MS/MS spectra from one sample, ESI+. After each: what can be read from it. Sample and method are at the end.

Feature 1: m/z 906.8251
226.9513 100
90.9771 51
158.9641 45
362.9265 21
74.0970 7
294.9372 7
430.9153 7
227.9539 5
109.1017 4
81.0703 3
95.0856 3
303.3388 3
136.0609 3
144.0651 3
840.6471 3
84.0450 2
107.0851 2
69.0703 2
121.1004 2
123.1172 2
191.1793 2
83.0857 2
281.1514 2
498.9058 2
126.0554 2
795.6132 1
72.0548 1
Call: No confident match or formula. Elutes at 13.6 min.

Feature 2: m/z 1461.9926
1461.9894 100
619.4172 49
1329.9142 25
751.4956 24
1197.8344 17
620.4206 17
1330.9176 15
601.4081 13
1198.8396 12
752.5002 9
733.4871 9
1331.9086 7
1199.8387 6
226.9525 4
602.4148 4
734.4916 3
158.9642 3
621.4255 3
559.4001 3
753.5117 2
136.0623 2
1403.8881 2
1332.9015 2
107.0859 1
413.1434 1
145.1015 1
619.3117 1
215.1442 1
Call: Unassigned. Elutes at 13.6 min.

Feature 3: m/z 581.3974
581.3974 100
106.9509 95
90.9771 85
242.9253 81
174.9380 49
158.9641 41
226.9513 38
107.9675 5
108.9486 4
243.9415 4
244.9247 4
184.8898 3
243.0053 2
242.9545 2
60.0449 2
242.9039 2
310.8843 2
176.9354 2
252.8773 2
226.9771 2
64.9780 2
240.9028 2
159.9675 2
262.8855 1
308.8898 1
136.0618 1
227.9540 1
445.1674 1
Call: No annotation. Elutes at 13.6 min.

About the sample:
MS platform: Q Exactive HF
Study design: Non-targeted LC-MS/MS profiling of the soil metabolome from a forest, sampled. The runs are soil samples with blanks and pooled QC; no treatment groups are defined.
Run details: run type: blank
Study: Tuebingen Forest Soil Meta-Metabolome
